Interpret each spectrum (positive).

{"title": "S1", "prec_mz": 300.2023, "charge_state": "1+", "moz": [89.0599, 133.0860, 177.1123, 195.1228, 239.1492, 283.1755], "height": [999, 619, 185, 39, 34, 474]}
[M+NH4]+ of C12H26O7: Hexaethylene glycol, OCCOCCOCCOCCOCCOCCO. Likely class: Organooxygen compounds. tR 3.0 min.
Fragment ions: 89.0599 C4H9O2+ | 133.0860 C6H13O3+ | 283.1755 C12H27O7+ (loss of NH3)
Structure candidates for C12H26O7 [M+NH4]+, most likely first: Hexaethylene glycol, OCCOCCOCCOCCOCCOCCO 0.95 | none of these 0.05

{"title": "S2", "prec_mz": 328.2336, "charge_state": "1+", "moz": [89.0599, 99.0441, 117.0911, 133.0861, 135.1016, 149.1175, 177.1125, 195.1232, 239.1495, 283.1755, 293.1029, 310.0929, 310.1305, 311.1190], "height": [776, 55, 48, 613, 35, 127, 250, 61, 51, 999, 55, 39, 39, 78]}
C14H34NO7+; most likely C14H30O7 as [M+NH4]+. No structure assigned. Likely class: Organooxygen compounds. tR 3.0 min.
Fragment ions: 89.0599 C4H9O2+ | 99.0441 C5H7O2+ | 117.0911 C6H13O2+ | 133.0861 C6H13O3+ | 149.1175 C7H17O3+ | 177.1125 C8H17O4+ | 195.1232 C8H19O5+ | 239.1495 C10H23O6+ (loss of C4H11NO) | 283.1755 C12H27O7+ (loss of C2H7N)

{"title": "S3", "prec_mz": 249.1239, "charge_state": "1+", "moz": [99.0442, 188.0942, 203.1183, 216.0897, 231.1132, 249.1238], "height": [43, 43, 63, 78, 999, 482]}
C13H17N2O3+; most likely C13H16N2O3 as [M+H]+. No structure assigned. tR 3.0 min.
Fragment ions: 99.0442 C5H7O2+ | 203.1183 C12H15N2O+ (loss of CH2O2) | 231.1132 C13H15N2O2+ (loss of H2O) | 249.1238 C13H17N2O3+ (precursor)
Structure candidates for C13H16N2O3 [M+H]+, most likely first: CC1=C(N2CC2)C(=O)C(CCO)=C(N2CC2)C1=O 0.07 | Cc1c(CO)c2c(n1C)C(=O)C=C(N(C)C)C2=O 0.07 | none of these 0.86

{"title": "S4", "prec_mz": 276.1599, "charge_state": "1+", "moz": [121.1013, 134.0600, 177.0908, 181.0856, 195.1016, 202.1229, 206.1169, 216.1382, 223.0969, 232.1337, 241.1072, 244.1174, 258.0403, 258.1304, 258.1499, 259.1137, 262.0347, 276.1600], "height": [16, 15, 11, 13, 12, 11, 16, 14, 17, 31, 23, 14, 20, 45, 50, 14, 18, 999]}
Composition C16H22NO3+; not identified further. tR 3.0 min.
Fragment ions: 121.1013 C9H13+ | 134.0600 C8H8NO+ | 177.0908 C11H13O2+ (loss of C5H9NO) | 181.0856 C10H13O3+ (loss of C6H9N) | 195.1016 C11H15O3+ (loss of C5H7N) | 202.1229 C13H16NO+ (loss of C3H6O2) | 206.1169 C12H16NO2+ (loss of C4H6O) | 216.1382 C14H18NO+ (loss of C2H4O2) | 232.1337 C14H18NO2+ (loss of C2H4O) | 258.1499 C16H20NO2+ (loss of H2O) | 276.1600 C16H22NO3+ (precursor)

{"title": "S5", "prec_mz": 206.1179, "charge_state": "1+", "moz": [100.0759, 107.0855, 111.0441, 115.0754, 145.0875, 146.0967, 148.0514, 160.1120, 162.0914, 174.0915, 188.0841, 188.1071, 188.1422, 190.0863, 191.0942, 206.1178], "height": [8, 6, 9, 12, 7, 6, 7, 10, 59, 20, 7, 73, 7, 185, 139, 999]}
Composition C12H16NO2+; not identified further. tR 3.0 min.
Fragment ions: 100.0759 C5H10NO+ | 111.0441 C6H7O2+ (loss of C6H9N) | 115.0754 C6H11O2+ (loss of C6H5N) | 160.1120 C11H14N+ (loss of CH2O2) | 162.0914 C10H12NO+ (loss of C2H4O) | 174.0915 C11H12NO+ (loss of CH4O) | 188.1071 C12H14NO+ (loss of H2O) | 190.0863 C11H12NO2+ (loss of CH4) | 191.0942 C11H13NO2+• | 206.1178 C12H16NO2+ (precursor)

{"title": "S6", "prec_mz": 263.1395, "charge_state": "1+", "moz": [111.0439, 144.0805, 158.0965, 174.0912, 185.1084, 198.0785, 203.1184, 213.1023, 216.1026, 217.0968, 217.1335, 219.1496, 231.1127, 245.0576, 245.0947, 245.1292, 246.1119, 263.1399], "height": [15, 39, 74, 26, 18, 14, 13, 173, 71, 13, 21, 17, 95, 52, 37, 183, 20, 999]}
Composition C14H19N2O3+; not identified further. tR 3.0 min.
Fragment ions: 111.0439 C6H7O2+ | 144.0805 C10H10N+ | 158.0965 C11H12N+ | 174.0912 C11H12NO+ (loss of C3H7NO2) | 185.1084 C12H13N2+ (loss of C2H6O3) | 203.1184 C12H15N2O+ (loss of C2H4O2) | 213.1023 C13H13N2O+ (loss of CH6O2) | 216.1026 C13H14NO2+ (loss of CH5NO) | 217.0968 C12H13N2O2+ (loss of C2H6O) | 217.1335 C13H17N2O+ (loss of CH2O2) | 219.1496 C13H19N2O+ (loss of CO2) | 231.1127 C13H15N2O2+ (loss of CH4O) | 245.1292 C14H17N2O2+ (loss of H2O) | 246.1119 C14H16NO3+ (loss of NH3) | 263.1399 C14H19N2O3+ (precursor)

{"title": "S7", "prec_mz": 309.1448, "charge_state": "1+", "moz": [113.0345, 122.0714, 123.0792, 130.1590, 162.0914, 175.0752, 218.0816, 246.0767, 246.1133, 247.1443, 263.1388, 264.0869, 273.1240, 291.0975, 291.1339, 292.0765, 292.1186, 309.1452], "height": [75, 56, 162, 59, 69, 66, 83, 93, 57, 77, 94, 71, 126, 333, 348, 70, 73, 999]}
Composition C15H21N2O5+; not identified further. tR 3.1 min.
Fragment ions: 113.0345 C4H5N2O2+ | 162.0914 C10H12NO+ | 175.0752 C11H11O2+ | 218.0816 C12H12NO3+ (loss of C3H9NO2) | 246.0767 C13H12NO4+ (loss of C2H9NO) | 246.1133 C14H16NO3+ (loss of CH5NO2) | 247.1443 C14H19N2O2+ (loss of CH2O3) | 263.1388 C14H19N2O3+ (loss of CH2O2) | 264.0869 C13H14NO5+ (loss of C2H7N) | 273.1240 C15H17N2O3+ (loss of 2 H2O) | 291.1339 C15H19N2O4+ (loss of H2O) | 292.1186 C15H18NO5+ (loss of NH3) | 309.1452 C15H21N2O5+ (precursor)

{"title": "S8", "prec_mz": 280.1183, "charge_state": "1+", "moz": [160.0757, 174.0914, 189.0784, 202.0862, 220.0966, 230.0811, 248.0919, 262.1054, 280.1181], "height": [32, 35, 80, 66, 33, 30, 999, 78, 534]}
Composition C14H18NO5+; not identified further. tR 3.1 min.
Fragment ions: 202.0862 C12H12NO2+ (loss of C2H6O3) | 248.0919 C13H14NO4+ (loss of CH4O) | 280.1181 C14H18NO5+ (precursor)

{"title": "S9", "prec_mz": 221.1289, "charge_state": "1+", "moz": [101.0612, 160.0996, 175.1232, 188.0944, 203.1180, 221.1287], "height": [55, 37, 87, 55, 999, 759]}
C12H17N2O2+; most likely C12H16N2O2 as [M+H]+. No structure assigned. tR 3.1 min.
Fragment ions: 175.1232 C11H15N2+ (loss of CH2O2) | 203.1180 C12H15N2O+ (loss of H2O) | 221.1287 C12H17N2O2+ (precursor)

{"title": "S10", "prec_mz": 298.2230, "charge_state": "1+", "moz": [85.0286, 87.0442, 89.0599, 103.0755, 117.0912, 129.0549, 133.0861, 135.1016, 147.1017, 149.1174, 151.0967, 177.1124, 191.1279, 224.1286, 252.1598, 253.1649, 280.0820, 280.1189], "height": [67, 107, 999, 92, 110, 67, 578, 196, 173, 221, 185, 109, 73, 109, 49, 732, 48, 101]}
C13H32NO6+; most likely C13H28O6 as [M+NH4]+. No structure assigned. tR 3.1 min.
Fragment ions: 85.0286 C4H5O2+ | 87.0442 C4H7O2+ | 89.0599 C4H9O2+ | 103.0755 C5H11O2+ | 117.0912 C6H13O2+ | 129.0549 C6H9O3+ | 133.0861 C6H13O3+ | 135.1016 C6H15O3+ | 147.1017 C7H15O3+ | 149.1174 C7H17O3+ | 151.0967 C6H15O4+ | 253.1649 C11H25O6+ (loss of C2H7N)

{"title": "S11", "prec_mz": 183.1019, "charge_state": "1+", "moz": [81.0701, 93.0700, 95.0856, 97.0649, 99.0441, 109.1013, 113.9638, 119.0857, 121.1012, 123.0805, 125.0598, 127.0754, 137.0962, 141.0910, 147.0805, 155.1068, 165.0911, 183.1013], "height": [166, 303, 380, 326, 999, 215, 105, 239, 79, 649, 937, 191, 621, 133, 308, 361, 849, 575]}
Composition C10H15O3+; not identified further. tR 3.1 min.
Fragment ions: 81.0701 C6H9+ | 93.0700 C7H9+ (loss of C3H6O3) | 95.0856 C7H11+ (loss of C3H4O3) | 97.0649 C6H9O+ (loss of C4H6O2) | 99.0441 C5H7O2+ (loss of C5H8O) | 109.1013 C8H13+ (loss of C2H2O3) | 119.0857 C9H11+ (loss of CH2O2 + H2O) | 121.1012 C9H13+ (loss of CH2O3) | 123.0805 C8H11O+ (loss of C2H4O2) | 125.0598 C7H9O2+ (loss of C3H6O) | 127.0754 C7H11O2+ (loss of C3H4O) | 137.0962 C9H13O+ (loss of CH2O2) | 141.0910 C8H13O2+ (loss of C2H2O) | 147.0805 C10H11O+ (loss of 2 H2O) | 155.1068 C9H15O2+ (loss of CO) | 165.0911 C10H13O2+ (loss of H2O) | 183.1013 C10H15O3+ (precursor)

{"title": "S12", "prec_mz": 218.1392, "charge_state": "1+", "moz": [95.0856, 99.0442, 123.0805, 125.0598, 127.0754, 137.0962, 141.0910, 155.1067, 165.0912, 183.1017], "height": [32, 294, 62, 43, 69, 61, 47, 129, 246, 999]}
C10H20NO4+; most likely C10H16O4 as [M+NH4]+. No structure assigned. tR 3.1 min.
Fragment ions: 99.0442 C5H7O2+ | 123.0805 C8H11O+ (loss of C2H9NO3) | 125.0598 C7H9O2+ (loss of C3H11NO2) | 127.0754 C7H11O2+ (loss of C3H9NO2) | 137.0962 C9H13O+ (loss of CH7NO3) | 141.0910 C8H13O2+ (loss of C2H7NO2) | 155.1067 C9H15O2+ (loss of CH5NO2) | 165.0912 C10H13O2+ (loss of 2 H2O + NH3) | 183.1017 C10H15O3+ (loss of H2O + NH3)
Structure candidates for C10H16O4 [M+NH4]+, most likely first: 6,9-dioxo-decanoic acid, CC(=O)CCC(=O)CCCCC(=O)O 0.22 | none of these 0.78

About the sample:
Source given for the study: environmental samples
Acquired on: Q Exactive
Preparation in this study: DOM extracted from seawater by solid-phase extraction (PPL cartridges); analysed by LC-MS on a Q Exactive.
Material: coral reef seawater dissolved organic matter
Setting: coral reef
Method: Q Exactive LC-MS
Extract: solid-phase extraction (PPL)
Title: DOM - Curacao Coral Reef
